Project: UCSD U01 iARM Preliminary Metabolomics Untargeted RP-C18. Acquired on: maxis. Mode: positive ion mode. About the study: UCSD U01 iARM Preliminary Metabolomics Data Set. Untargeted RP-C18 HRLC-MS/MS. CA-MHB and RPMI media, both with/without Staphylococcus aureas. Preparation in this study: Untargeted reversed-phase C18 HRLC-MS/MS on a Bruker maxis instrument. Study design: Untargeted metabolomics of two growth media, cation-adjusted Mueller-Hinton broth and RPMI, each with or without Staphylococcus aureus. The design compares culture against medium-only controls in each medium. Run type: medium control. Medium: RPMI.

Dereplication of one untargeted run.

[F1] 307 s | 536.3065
98.0618   4 (C5H8NO+); 116.0723   4 (C5H10NO2+); 126.0545   8 (C6H8NO2+)
183.1119   14; 227.0990   5 (C5H15N4O6+); 229.1541   100 (C11H21N2O3+)
230.1575   8; 308.1578   8 (C10H22N5O6+); 326.2066   70
327.2097   13
Best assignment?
C26H42N5O7+; most likely C26H41N5O7 as [M+H]+. No structure assigned. Likely class: Polypeptides. Confidence 0.97.
Ranked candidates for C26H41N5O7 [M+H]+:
0.10 CCC(C)C(NC(=O)C1CCCN1C(=O)C1CCCN1C(=O)C(NC(=O)C1CCC(=O)N1)C(C)C)C(=O)O (in silico)
0.06 CC(C)CC(NC(=O)C1CCCN1C(=O)C1CCCN1C(=O)C(NC(=O)C1CCC(=O)N1)C(C)C)C(=O)O (in silico)
0.84 not listed

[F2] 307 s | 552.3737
86.0976   5 (C5H12N+); 116.0723   6 (C5H10NO2+); 147.0768   5 (C5H11N2O3+)
183.1125   8 (C9H15N2O2+); 183.1481   42; 211.1432   65
212.1464   9; 226.1151   5 (C5H16N5O5+); 229.1534   100 (C11H21N2O3+)
230.1142   8 (C9H16N3O4+); 230.1579   20; 306.2163   6
324.2250   13 (C12H30N5O5+); 337.6625   9; 342.2369   7
370.1732   5 (C15H24N5O6+ loss of C13H26); 379.1754   6; 429.7028   7
448.6875   6; 479.7211   7; 501.2328   8
552.3747   5 (C28H50N5O6+ (precursor))
What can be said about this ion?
C28H50N5O6+; most likely C28H49N5O6 as [M+H]+. No structure assigned. Confidence 0.91.
Ranked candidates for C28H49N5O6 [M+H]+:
0.10 CCC(C)C(N)C(=O)N1CCCC1C(=O)NC(C(=O)N1CCCC1C(=O)NC(C(=O)O)C(C)CC)C(C)CC (in silico)
0.04 CC(C)CC(N)C(=O)N1CCCC1C(=O)NC(CC(C)C)C(=O)N1CCCC1C(=O)NC(CC(C)C)C(=O)O
0.86 not listed

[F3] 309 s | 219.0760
84.0801   11; 93.0629   12; 95.0757   10
103.0528   9 (C8H7+ loss of C3H4N2O3); 104.0494   17 (C7H6N+ loss of C4H5NO3); 118.0635   8
119.0586   8; 123.0965   8; 128.0485   24 (C9H6N+ loss of C2H5NO3)
130.0665   100 (C9H8N+ loss of C2H3NO3); 131.0699   17; 132.0443   65 (C8H6NO+ loss of C3H5NO2)
132.0882   8; 133.0474   16; 137.0460   8
140.0456   10; 141.0425   9; 146.0619   26 (C9H8NO+ loss of C2H3NO2)
157.0765   13 (C10H9N2+ loss of CH2O3); 158.0589   20 (C10H8NO+ loss of CH3NO2); 174.0571   11 (C10H8NO2+ loss of CH3NO)
176.0995   8
What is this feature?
Composition C11H11N2O3+; not identified further. Confidence 1.00.

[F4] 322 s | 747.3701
116.0716   10 (C5H10NO2+); 233.1279   100; 234.1304   17
261.1219   44; 262.1253   9; 279.1328   12
372.1895   7; 376.1847   31; 377.1909   7
441.2462   5; 469.2410   10; 604.3109   5
What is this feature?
C39H51N6O9+; most likely C39H50N6O9 as [M+H]+. No structure assigned. Confidence 0.96.

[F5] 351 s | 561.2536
116.0726   13 (C5H10NO2+); 140.1449   29 (C9H18N+); 199.1036   12 (C10H13F2N2+)
204.1378   100; 205.1416   19; 229.1537   52
244.1304   11; 303.2049   80 (C18H27N2O2+); 319.1481   10
330.1475   11; 331.1956   13; 391.6787   10
394.1929   20; 394.6968   10; 407.1902   11
441.7155   20; 467.2139   10; 498.7269   12
525.2614   25; 525.7482   17; 547.2549   12
561.2583   14 (C33H35F2N2O4+ (precursor))
Best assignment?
C33H35F2N2O4+ fits the precursor and fragments; [M+H]+ of C33H34F2N2O4. Structure not assigned.

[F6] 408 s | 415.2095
73.9189   5; 91.0554   7 (C7H7+); 93.0763   4
103.0549   6 (C8H7+); 107.0853   18 (C8H11+); 108.0902   6
118.9114   4; 119.0860   100 (C9H11+); 120.0907   10
133.0644   14 (C9H9O+); 135.0793   21 (C9H11O+); 135.1032   4 (C6H15O3+)
154.1583   6; 155.1597   5; 161.1113   4
216.0623   4
What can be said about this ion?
Best ion formula, uncertain: C24H31O6+. Confidence 0.66.

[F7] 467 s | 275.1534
93.0586   4; 98.1118   4; 106.0671   6 (C7H8N+ loss of C12H11N)
107.0594   7 (C6H7N2+ loss of C13H12); 126.0922   8; 131.0873   5 (C10H11+ loss of C9H8N2)
144.0831   6 (C10H10N+ loss of C9H9N); 168.0838   6; 169.0878   15
180.0782   7; 181.0893   5; 182.0975   8 (C13H12N+ loss of C6H7N)
183.0927   11 (C12H11N2+ loss of C7H8); 184.0976   49; 185.1052   11
197.1085   18 (C13H13N2+ loss of C6H6); 198.1147   100; 199.1191   17
275.1502   14
Which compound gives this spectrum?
C19H19N2+; most likely C19H18N2 as [M+H]+. No structure assigned. Likely class: Benzene and substituted derivatives. Confidence 0.93.
Ranked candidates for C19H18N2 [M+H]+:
0.21 PTPD, Cc1ccccc1Nc1ccc(Nc2ccccc2)cc1
0.12 4-N-(3-methylphenyl)-1-N-phenylbenzene-1,4-diamine, Cc1cccc(Nc2ccc(Nc3ccccc3)cc2)c1
0.10 4-N-(4-methylphenyl)-1-N-phenylbenzene-1,4-diamine, Cc1ccc(Nc2ccc(Nc3ccccc3)cc2)cc1
0.57 not listed

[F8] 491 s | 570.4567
89.0611   42 (C4H9O2+); 131.0700   5 (C6H11O3+); 133.0859   100 (C6H13O3+)
134.0895   7; 177.1112   36 (C8H17O4+); 221.1384   18 (C10H21O5+)
239.1498   5 (C10H23O6+); 240.1546   4; 262.1743   4
265.1619   4; 283.1758   9 (C12H27O7+); 327.2022   20 (C14H31O8+)
353.2154   6; 371.2262   85 (C16H35O9+ loss of C13H29N); 372.2304   20
What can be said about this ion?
C29H64NO9+; most likely C29H60O9 as [M+NH4]+. No structure assigned. Likely class: Organooxygen compounds. Confidence 0.91.
Ranked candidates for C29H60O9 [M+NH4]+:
0.26 CCCCCCCCCCCC(C)OCCOCCOCCOCCOCCOCCOCCOCCO
0.14 CCCCCCCCCCCCCOCCOCCOCCOCCOCCOCCOCCOCCO
0.04 CCCCCCCCCCC(CC)OCCOCCOCCOCCOCCOCCOCCOCCO (in silico)
0.03 CCCCCCC(CCCCCC)OCCOCCOCCOCCOCCOCCOCCOCCO (in silico)
0.53 not listed

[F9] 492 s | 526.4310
87.0479   10; 89.0617   58; 90.0646   4
133.0863   100; 134.0891   9; 177.1115   43
195.1219   10 (C8H19O5+); 221.1357   11; 239.1468   9
283.1745   12 (C12H27O7+); 327.2001   71 (C14H31O8+ loss of C13H29N); 328.2048   10
329.2051   5
Identity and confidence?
C27H60NO8+; most likely C27H56O8 as [M+NH4]+. No structure assigned. Likely class: Organooxygen compounds. Confidence 0.95.
Ranked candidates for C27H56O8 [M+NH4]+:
0.19 CCCCCCCCCCCCCOCCOCCOCCOCCOCCOCCOCCO
0.10 CCCCCCCCCCCC(C)OCCOCCOCCOCCOCCOCCOCCO (in silico)
0.71 not listed

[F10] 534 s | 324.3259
88.0781   12; 95.0876   8 (C7H11+); 95.1031   6
97.0653   6 (C6H9O+); 100.0763   8 (C5H10NO+); 102.0918   15 (C5H12NO+)
111.0804   8 (C7H11O+); 111.1206   6; 114.0885   8
116.1081   13 (C6H14NO+); 121.1022   7 (C9H13+); 125.0969   8 (C8H13O+ loss of C13H29N)
135.1184   8 (C10H15+ loss of C11H27NO); 142.1239   9 (C8H16NO+ loss of C13H26); 149.1362   8
256.2621   100 (C16H34NO+ loss of C5H8); 257.2634   19; 279.0965   6
282.3140   7 (C19H40N+ loss of C2H2O); 322.2543   10; 322.3033   6
324.3234   7 (C21H42NO+ (precursor))
What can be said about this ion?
Composition C21H42NO+; not identified further. Confidence 0.94.
Ranked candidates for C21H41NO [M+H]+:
0.14 N-cyclopentylhexadecanamide, CCCCCCCCCCCCCCCC(=O)NC1CCCC1
0.04 N-propyloctadec-9-enamide, CCCCCCCCC=CCCCCCCCC(=O)NCCC
0.82 not listed
